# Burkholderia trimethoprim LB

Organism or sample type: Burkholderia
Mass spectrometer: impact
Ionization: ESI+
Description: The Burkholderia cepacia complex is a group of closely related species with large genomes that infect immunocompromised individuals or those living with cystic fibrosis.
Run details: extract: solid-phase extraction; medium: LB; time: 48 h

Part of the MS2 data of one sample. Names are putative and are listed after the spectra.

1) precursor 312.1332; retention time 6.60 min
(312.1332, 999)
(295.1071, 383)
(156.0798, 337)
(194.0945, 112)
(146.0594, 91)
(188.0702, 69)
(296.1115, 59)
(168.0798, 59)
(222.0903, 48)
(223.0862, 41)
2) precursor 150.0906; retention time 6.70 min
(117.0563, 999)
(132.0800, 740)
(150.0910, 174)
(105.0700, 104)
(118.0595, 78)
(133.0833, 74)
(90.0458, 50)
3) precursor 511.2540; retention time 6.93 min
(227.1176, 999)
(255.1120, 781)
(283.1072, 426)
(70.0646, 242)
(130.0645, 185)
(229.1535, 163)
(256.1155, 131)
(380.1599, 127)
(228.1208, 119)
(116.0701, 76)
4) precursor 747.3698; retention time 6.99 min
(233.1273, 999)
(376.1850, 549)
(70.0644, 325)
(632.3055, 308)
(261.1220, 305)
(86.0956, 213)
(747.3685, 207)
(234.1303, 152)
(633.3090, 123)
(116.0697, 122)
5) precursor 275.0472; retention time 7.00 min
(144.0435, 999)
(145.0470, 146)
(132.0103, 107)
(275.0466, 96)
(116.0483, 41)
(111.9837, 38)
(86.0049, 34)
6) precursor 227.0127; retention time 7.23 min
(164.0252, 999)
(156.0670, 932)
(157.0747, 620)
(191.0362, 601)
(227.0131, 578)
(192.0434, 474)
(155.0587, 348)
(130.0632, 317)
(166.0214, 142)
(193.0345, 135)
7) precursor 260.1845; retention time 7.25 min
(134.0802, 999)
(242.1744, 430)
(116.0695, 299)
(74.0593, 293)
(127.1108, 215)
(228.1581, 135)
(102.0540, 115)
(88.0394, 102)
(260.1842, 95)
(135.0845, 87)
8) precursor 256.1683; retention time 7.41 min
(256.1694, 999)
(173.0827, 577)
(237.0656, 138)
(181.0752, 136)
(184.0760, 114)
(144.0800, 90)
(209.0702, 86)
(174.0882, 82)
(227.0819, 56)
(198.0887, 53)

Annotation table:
1 (312.1332): Composition C17H18N3O3+; not identified further.
Peaks:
146.0594: C9H8NO+ (loss of C8H10N2O2)
156.0798: C11H10N+ (loss of C6H8N2O3)
168.0798: C12H10N+ (loss of C5H8N2O3)
188.0702: C11H10NO2+ (loss of C6H8N2O)
194.0945: C14H12N+ (loss of C3H6N2O3)
222.0903: C15H12NO+ (loss of C2H6N2O2)
223.0862: C14H11N2O+ (loss of C3H7NO2)
295.1071: C17H15N2O3+ (loss of NH3)
312.1332: precursor
2 (150.0906): C9H12NO+; most likely C9H11NO as [M+H]+. No structure assigned.
Peaks:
105.0700: C8H9+ (loss of CH3NO)
117.0563: C8H7N+•
132.0800: C9H10N+ (loss of H2O)
150.0910: precursor
Candidates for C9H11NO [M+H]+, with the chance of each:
Cathinone, CC(N)C(=O)c1ccccc1 0.37
2-amino-1-(4-methylphenyl)ethanone, Cc1ccc(C(=O)CN)cc1 0.05
2-(methylamino)-1-phenylethanone, CNCC(=O)c1ccccc1 0.04
none of these 0.54
3 (511.2540): C27H35N4O6+; most likely C27H34N4O6 as [M+H]+. No structure assigned. Confidence 0.97.
Peaks:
70.0646: C4H8N+
116.0701: C5H10NO2+
130.0645: C9H8N+
227.1176: C14H15N2O+
229.1535: C11H21N2O3+
255.1120: C15H15N2O2+
283.1072: C16H15N2O3+
380.1599: C21H22N3O4+ (loss of C6H13NO2)
4 (747.3698): C39H51N6O9+; most likely C39H50N6O9 as [M+H]+. No structure assigned. Likely class: Polypeptides. Confidence 0.99.
Peaks:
70.0644: C4H8N+
86.0956: C5H12N+
116.0697: C5H10NO2+
233.1273: C13H17N2O2+
261.1220: C14H17N2O3+
376.1850: C19H26N3O5+
632.3055: C34H42N5O7+ (loss of C5H9NO2)
747.3685: precursor
Candidates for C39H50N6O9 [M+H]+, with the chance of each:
CC(C)CC(NC(=O)C(Cc1ccccc1)NC(=O)C1CCC(=O)N1)C(=O)N1CCCC1C(=O)NC(Cc1ccc(O)cc1)C(=O)N1CCCC1C(=O)O (in silico) 0.16
none of these 0.84
5 (275.0472): C13H11N2O3S+; most likely C13H10N2O3S as [M+H]+. No structure assigned. Confidence 0.98.
Peaks:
116.0483: C8H6N+ (loss of C5H5NO3S)
132.0103: C4H6NO2S+ (loss of C9H5NO)
144.0435: C9H6NO+ (loss of C4H5NO2S)
275.0466: precursor
Candidates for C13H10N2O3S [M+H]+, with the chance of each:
Indolokine A4, O=C(C1=NC(C(=O)O)CS1)c1c[nH]c2ccccc12 0.15
none of these 0.85
6 (227.0127): C10H9Cl2N2+; most likely C10H8Cl2N2 as [M+H]+. No structure assigned. Confidence 0.99.
Peaks:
157.0747: C10H9N2+ (loss of Cl2)
164.0252: C9H7ClN+ (loss of CH2ClN)
191.0362: C10H8ClN2+ (loss of HCl)
192.0434: C10H9ClN2+•
227.0131: precursor
Candidates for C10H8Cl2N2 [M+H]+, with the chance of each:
aminopyrrolnitrin, Nc1c(Cl)cccc1-c1c[nH]cc1Cl 0.44
none of these 0.56
7 (260.1845): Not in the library, but it fragments like Thr-C8:0 (CCCCCCCC(=O)NC(C(=O)O)C(C)O) offset by +14.0157 = +CH2. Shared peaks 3, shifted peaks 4. So [M+H]+ of C13H25NO4. The link is tentative.
Peaks:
74.0593: C3H8NO+ (loss of C10H18O3)
88.0394: C3H6NO2+ (loss of C10H20O2)
102.0540: C4H8NO2+ (loss of C9H18O2)
116.0695: C5H10NO2+ (loss of C8H16O2)
127.1108: C8H15O+ (loss of C5H11NO3)
134.0802: C5H12NO3+ (loss of C8H14O)
228.1581: C12H22NO3+ (loss of CH4O)
242.1744: C13H24NO3+ (loss of H2O)
260.1842: precursor
8 (256.1683): Composition C17H22NO+; not identified further. Likely class: Quinolines and derivatives.
Peaks:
144.0800: C10H10N+ (loss of C7H12O)
173.0827: C11H11NO+•
184.0760: C12H10NO+ (loss of C5H12)
256.1694: precursor
